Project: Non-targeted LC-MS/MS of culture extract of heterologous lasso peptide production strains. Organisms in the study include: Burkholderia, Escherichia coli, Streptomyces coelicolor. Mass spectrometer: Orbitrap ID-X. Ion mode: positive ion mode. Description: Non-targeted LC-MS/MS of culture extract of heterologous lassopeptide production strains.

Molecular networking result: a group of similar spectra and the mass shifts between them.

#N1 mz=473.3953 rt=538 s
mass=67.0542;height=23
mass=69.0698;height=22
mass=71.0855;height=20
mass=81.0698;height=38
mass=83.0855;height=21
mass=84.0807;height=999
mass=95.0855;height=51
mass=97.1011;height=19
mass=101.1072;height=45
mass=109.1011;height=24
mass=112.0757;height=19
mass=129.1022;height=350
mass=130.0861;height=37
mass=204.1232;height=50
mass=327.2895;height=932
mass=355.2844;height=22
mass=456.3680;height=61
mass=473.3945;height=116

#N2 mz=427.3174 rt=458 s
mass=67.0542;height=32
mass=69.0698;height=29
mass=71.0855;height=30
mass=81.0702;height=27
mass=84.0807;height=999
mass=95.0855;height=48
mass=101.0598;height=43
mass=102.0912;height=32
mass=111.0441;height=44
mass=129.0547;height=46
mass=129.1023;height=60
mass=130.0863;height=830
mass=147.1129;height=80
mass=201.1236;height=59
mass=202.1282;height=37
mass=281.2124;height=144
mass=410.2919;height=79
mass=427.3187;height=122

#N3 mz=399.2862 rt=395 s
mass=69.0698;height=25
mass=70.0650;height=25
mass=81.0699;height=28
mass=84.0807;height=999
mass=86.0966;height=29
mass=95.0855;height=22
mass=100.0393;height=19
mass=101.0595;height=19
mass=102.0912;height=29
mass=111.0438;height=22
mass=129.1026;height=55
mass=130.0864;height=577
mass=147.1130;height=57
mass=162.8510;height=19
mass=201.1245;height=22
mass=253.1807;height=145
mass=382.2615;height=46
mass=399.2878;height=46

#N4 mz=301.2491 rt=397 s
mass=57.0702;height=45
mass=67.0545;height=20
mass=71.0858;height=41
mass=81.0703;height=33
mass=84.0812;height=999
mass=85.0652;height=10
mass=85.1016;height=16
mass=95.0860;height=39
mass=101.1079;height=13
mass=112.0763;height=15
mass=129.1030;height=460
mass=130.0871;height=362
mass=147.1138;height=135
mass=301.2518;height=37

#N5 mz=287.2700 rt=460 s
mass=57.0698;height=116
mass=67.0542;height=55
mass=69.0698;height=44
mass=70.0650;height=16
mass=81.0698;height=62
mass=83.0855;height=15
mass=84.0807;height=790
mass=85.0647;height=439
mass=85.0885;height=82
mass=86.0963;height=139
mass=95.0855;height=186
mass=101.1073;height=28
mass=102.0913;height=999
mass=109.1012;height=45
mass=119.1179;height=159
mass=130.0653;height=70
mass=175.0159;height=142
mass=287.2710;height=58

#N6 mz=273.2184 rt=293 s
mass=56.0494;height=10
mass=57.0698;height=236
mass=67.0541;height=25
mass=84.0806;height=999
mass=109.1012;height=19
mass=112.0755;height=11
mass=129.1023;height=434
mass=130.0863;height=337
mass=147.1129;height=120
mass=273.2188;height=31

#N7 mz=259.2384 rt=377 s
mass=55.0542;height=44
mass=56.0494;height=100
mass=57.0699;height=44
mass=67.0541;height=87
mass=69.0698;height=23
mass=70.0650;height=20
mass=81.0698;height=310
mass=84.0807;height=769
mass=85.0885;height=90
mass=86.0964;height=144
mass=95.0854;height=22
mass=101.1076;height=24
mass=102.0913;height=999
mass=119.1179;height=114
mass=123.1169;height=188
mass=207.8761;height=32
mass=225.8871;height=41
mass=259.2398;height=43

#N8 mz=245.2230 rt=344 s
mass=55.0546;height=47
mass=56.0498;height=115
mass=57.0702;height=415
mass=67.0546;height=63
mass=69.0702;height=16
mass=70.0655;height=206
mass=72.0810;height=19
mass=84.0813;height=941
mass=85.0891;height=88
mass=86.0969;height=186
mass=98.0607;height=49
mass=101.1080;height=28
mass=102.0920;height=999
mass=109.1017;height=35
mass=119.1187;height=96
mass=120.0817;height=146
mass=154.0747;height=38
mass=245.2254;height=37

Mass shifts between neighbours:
N4 vs N6: delta m/z 28.0307, +C2H4
N6 vs N8: delta m/z 27.9954, +CO
N2 vs N4: delta m/z 126.0683, +C7H10O2
N3 vs N4: delta m/z 98.0371, +C5H6O2
N7 vs N8: delta m/z 14.0155, +CH2
N5 vs N8: delta m/z 42.0470, +C3H6
N1 vs N3: delta m/z 74.1091, +C5H14

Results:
N6: Lys-C8:0, C14H28N2O3, [M+H]+, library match (level 2). SMILES CCCCCCCC(=O)NC(CCCCN)C(=O)O
N4: Putatively Lys-C10:0 (C16H32N2O3, [M+H]+): CCCCCCCCCC(=O)NC(CCCCN)C(=O)O Alternative with the same formula: C10:0 N-Acyl Lysine (CCCCCCCCCC(=O)NCCCCC(N)C(=O)O).
N8: N6 -CO, so C13H28N2O2 as [M+H]+; structure inferred from the neighbour only.
N2: Likely formula C23H42N2O5 ([M+H]+, ion C23H43N2O5+). Class: Carboxylic acids and derivatives.
N3: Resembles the [M+H]+ spectrum of FA 14:1 amide of lysine (m/z 355.2955); the precursor differs by +CO2. 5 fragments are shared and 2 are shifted. Likely C21H38N2O5, observed as [M+H]+. Reads as a carboxyl group added. The formula is firmer than the structure.
N7: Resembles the [M+H]+ spectrum of Lys-C9:0 (CCCCCCCCC(=O)NC(CCCCN)C(=O)O, m/z 287.2329); the precursor differs by -CO. 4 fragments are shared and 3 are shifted. So [M+H]+ of C14H30N2O2. The link is tentative.
N5: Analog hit: Lys-C11:0 | CCCCCCCCCCC(=O)NC(CCCCN)C(=O)O | [M+H]+ | delta -27.9949 | -CO. (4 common, 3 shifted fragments) That gives C16H34N2O2 ([M+H]+). The link is tentative.
N1: Formula only (level 4): ion C26H53N2O5+; adduct uncertain.
